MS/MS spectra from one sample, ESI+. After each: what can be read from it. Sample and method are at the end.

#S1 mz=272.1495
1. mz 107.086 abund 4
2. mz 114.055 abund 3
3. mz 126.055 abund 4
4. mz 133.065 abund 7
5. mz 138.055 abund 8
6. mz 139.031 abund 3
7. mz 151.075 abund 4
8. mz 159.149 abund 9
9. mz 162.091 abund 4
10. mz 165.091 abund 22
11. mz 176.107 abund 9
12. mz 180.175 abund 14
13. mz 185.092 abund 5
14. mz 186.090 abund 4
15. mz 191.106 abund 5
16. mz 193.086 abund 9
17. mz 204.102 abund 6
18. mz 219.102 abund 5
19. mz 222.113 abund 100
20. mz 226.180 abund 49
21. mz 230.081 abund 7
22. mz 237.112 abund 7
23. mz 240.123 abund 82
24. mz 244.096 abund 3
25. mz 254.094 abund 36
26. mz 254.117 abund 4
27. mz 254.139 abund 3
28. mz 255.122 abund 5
Main product ions: 240.123 C12H18NO4+, 222.113 C12H16NO3+, 193.086 C11H13O3+, 165.091 C10H13O2+. Likely formula C13H21NO5 ([M+H]+, ion C13H22NO5+). It comes off at 252 s.

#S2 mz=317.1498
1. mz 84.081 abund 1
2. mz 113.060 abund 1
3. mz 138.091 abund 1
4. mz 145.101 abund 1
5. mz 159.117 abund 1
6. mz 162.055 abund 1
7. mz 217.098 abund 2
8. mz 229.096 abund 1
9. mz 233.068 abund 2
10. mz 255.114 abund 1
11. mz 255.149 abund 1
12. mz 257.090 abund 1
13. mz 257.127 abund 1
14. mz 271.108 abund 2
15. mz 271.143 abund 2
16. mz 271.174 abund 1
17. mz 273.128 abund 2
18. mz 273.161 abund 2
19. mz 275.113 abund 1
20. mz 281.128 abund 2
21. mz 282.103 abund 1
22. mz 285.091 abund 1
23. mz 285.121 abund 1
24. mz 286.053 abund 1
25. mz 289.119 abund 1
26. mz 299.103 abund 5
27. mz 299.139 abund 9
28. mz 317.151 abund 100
Composition C17H21N2O4+; not identified further. It comes off at 235 s.

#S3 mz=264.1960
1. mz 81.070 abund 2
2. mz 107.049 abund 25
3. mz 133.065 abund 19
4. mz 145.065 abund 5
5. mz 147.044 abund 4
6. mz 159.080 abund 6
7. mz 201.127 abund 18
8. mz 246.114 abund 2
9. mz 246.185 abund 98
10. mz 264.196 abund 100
The precursor loses H2O (water) to 246.185. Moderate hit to Desvenlafaxine, CN(C)CC(c1ccc(O)cc1)C1(O)CCCCC1; C16H25NO2 as [M+H]+. The formula is firmer than the structure. It comes off at 259 s.

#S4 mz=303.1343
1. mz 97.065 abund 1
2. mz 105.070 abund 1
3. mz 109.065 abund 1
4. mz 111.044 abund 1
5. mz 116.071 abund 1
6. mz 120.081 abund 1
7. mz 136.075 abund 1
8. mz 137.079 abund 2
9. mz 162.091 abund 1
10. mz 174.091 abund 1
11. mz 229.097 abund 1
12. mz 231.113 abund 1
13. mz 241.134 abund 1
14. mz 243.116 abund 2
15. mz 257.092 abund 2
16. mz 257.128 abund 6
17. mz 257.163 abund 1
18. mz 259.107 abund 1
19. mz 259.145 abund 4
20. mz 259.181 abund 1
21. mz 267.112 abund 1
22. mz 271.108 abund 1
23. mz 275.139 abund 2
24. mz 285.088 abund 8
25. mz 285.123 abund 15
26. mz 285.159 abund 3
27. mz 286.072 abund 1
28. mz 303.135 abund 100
Main product ions: 285.123 C16H17N2O3+, 259.145 C15H19N2O2+, 257.128 C15H17N2O2+. Composition C16H19N2O4+; not identified further. It comes off at 236 s.

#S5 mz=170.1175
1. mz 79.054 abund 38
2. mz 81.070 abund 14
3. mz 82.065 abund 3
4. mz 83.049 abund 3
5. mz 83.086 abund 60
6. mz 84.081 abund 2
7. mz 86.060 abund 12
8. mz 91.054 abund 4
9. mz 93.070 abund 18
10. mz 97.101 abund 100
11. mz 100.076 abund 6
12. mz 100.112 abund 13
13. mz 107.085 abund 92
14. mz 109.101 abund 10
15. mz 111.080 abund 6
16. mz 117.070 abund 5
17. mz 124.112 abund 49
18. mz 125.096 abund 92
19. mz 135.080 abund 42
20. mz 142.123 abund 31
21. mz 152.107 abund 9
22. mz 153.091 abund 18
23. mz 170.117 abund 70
Fragment formulas: 125.096 C8H13O+, 107.085 C8H11+, 97.101 C7H13+, 83.086 C6H11+. Composition C9H16NO2+; not identified further. It comes off at 245 s.

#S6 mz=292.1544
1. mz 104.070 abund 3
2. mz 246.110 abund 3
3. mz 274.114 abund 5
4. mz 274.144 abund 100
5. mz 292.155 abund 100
Likely formula C16H21NO4 ([M+H]+, ion C16H22NO4+). It comes off at 241 s.
Structure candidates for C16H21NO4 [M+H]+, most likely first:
- O=C1CC2CC3C(=O)C4(O)N5CCCC13C4(C2)C(O)CC5: 0.09
- O=C1C=C2C(O)(CCCN3CCC4=CCC(O)CC423)CO1: 0.09
- other: 0.82

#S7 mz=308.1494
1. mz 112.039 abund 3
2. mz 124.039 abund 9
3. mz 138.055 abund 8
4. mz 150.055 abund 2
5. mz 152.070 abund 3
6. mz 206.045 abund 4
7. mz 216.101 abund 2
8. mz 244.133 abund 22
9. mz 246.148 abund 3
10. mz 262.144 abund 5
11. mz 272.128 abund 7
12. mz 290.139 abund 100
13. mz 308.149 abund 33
Likely formula C16H21NO5 ([M+H]+, ion C16H22NO5+). It comes off at 247 s.

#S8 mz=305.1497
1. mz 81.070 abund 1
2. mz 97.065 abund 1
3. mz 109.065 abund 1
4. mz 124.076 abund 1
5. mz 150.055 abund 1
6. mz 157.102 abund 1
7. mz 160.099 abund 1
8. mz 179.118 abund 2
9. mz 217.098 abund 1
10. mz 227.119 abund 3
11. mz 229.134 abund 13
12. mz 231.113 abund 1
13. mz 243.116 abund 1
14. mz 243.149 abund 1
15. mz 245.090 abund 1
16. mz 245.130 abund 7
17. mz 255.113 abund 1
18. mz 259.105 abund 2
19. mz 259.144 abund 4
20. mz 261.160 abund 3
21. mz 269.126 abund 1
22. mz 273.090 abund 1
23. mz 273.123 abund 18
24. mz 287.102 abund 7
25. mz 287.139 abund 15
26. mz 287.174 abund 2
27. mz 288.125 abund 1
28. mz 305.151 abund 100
Assigned ions: 287.139 C16H19N2O3+, 273.123 C15H17N2O3+. Composition C16H21N2O4+; not identified further. It comes off at 239 s.

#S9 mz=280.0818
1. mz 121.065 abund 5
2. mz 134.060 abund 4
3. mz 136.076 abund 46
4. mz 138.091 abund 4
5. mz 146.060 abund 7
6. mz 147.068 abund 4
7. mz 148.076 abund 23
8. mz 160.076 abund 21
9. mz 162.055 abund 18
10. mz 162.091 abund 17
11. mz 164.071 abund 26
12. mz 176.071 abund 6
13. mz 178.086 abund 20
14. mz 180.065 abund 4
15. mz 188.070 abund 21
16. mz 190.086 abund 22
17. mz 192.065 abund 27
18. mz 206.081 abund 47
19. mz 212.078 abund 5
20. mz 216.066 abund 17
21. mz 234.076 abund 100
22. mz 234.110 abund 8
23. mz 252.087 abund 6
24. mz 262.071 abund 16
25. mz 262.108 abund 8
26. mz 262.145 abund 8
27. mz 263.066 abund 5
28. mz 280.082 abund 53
Composition C13H14NO6+; not identified further. It comes off at 236 s.

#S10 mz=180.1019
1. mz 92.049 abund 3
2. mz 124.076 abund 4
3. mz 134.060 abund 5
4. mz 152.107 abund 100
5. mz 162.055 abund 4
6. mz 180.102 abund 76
[M+H]+ of C10H13NO2: fusaric acid, CCCCc1ccc(C(=O)O)nc1. It comes off at 238 s.
Structure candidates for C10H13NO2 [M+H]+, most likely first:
- fusaric acid, CCCCc1ccc(C(=O)O)nc1: 0.95
- other: 0.05

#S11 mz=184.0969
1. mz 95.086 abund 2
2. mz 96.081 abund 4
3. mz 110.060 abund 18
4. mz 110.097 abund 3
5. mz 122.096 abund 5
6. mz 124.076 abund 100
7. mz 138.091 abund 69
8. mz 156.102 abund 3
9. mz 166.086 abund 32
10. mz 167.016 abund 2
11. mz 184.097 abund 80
Likely formula C9H13NO3 ([M+H]+, ion C9H14NO3+). It comes off at 238 s.
Structure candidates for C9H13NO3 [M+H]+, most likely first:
- CC1(C)OC(=O)C2C(=O)NCCC21: 0.07
- O=C(O)CC12CCCN1C(=O)CC2 (in silico): 0.04
- other: 0.89

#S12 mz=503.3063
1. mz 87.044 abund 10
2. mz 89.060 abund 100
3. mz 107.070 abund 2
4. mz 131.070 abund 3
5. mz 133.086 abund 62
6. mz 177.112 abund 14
Peaks explained: 177.112 C8H17O4+, 133.086 C6H13O3+, 89.060 C4H9O2+, 87.044 C4H7O2+. Level 2: undecaethylene glycol | C22H46O12 | [M+H]+ | OCCOCCOCCOCCOCCOCCOCCOCCOCCOCCOCCO. It comes off at 258 s.

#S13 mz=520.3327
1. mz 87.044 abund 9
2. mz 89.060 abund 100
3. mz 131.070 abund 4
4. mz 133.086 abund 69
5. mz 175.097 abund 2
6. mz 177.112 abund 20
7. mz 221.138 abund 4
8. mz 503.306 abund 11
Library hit: undecaethylene glycol; C22H46O12; [M+NH4]+; OCCOCCOCCOCCOCCOCCOCCOCCOCCOCCOCCO. It comes off at 257 s.

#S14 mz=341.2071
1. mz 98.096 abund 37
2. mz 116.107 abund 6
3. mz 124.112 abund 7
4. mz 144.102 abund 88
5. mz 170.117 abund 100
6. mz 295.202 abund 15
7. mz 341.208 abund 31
[M+H]+ of C17H28N2O5: Perindoprilat, CCCC(NC(C)C(=O)N1C(C(=O)O)CC2CCCCC21)C(=O)O, or an isomer much like it. It comes off at 234 s.
Structure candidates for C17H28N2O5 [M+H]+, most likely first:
- Perindoprilat, CCCC(NC(C)C(=O)N1C(C(=O)O)CC2CCCCC21)C(=O)O: 0.98
- other: 0.02

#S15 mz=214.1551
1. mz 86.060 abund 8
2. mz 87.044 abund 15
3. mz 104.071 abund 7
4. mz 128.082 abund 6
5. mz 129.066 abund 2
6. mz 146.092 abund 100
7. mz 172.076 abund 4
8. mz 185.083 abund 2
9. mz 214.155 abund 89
Assigned ions: 146.092 C5H12N3O2+, 128.082 C5H10N3O+, 104.071 C4H10NO2+, 87.044 C4H7O2+, 86.060 C4H8NO+. Likely formula C10H19N3O2 ([M+H]+, ion C10H20N3O2+). It comes off at 236 s.
Structure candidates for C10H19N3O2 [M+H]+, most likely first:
- CC(C)=CCNC(N)=NCCCC(=O)O: 0.21
- N-(3-carboxypropyl)-N-(3-methyl-2-butenyl) guanidine, CC(C)=CCN(CCCC(=O)O)C(=N)N: 0.10
- CC(C)=CCOC(=O)CCCN=C(N)N (in silico): 0.06
- other: 0.63

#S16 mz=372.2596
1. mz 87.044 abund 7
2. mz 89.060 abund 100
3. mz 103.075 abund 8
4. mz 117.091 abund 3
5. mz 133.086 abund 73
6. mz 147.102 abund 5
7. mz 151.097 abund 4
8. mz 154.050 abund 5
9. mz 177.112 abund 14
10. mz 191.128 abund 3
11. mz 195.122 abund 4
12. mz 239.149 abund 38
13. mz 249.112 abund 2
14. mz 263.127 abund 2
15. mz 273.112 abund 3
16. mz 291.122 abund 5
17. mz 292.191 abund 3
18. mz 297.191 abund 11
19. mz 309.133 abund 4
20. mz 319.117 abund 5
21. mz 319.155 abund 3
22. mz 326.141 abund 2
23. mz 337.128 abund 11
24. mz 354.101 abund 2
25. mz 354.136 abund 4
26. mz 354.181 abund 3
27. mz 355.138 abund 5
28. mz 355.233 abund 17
Peaks explained: 239.149 C10H23O6+, 133.086 C6H13O3+, 89.060 C4H9O2+. Likely formula C16H34O8 ([M+NH4]+, ion C16H38NO8+). It comes off at 254 s.
Structure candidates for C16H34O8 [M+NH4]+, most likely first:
- CC(CO)OCC(C)OCCOCCOCCOCCOCCO (in silico): 0.10
- CC(O)COC(C)COCCOCCOCCOCCOCCO (in silico): 0.06
- other: 0.84

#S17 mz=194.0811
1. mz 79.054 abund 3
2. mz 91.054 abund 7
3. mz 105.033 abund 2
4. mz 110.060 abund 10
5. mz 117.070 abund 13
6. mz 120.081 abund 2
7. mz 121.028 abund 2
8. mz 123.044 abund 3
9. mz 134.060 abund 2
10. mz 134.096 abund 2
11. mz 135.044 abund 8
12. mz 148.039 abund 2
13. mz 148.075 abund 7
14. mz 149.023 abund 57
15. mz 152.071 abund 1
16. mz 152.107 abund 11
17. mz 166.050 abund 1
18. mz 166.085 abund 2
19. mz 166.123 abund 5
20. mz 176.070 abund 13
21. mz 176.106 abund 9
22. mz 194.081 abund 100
Fragment formulas: 149.023 C8H5O3+, 117.070 C9H9+. Likely formula C10H11NO3 ([M+H]+, ion C10H12NO3+). It comes off at 249 s.

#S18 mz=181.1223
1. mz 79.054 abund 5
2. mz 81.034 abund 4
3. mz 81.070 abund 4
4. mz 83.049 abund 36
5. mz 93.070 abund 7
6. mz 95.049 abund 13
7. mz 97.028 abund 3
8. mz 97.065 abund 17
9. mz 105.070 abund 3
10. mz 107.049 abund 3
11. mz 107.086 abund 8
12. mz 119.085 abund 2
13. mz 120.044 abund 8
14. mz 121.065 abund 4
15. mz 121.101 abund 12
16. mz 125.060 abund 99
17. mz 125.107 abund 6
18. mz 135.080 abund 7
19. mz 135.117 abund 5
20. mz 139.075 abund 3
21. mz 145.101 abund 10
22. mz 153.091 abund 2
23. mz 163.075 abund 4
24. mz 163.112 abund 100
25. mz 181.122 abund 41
Peaks explained: 163.112 C11H15O+, 125.060 C7H9O2+, 83.049 C5H7O+. Composition C11H17O2+; not identified further. It comes off at 249 s.

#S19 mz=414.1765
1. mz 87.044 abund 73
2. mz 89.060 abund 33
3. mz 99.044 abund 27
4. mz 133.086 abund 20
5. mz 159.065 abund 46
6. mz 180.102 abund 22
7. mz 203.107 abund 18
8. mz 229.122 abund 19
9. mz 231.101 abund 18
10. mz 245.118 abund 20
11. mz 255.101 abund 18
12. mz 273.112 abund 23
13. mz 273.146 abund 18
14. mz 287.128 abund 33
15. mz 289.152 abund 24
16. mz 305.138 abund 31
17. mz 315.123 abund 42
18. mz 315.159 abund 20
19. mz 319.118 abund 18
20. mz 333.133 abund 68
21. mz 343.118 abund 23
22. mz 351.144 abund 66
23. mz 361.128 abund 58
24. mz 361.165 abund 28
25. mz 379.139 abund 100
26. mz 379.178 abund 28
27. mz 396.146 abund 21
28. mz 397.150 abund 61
Composition C19H28NO9+; not identified further. It comes off at 260 s.

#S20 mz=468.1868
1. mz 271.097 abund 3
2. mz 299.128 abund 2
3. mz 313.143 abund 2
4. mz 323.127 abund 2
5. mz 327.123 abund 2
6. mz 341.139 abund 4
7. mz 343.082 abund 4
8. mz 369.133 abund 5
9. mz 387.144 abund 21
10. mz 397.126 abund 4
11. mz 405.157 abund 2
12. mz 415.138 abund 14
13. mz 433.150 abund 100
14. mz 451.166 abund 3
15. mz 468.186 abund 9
Likely formula C22H26O10 ([M+NH4]+, ion C22H30NO10+). It comes off at 254 s.

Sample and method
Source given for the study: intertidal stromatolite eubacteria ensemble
Acquired on: Q Exactive
Preparation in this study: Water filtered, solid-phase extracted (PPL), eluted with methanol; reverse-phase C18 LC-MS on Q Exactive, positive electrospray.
Site: S2
Material: pool water (dissolved organic matter)
Setting: stromatolite barrage pool
Method: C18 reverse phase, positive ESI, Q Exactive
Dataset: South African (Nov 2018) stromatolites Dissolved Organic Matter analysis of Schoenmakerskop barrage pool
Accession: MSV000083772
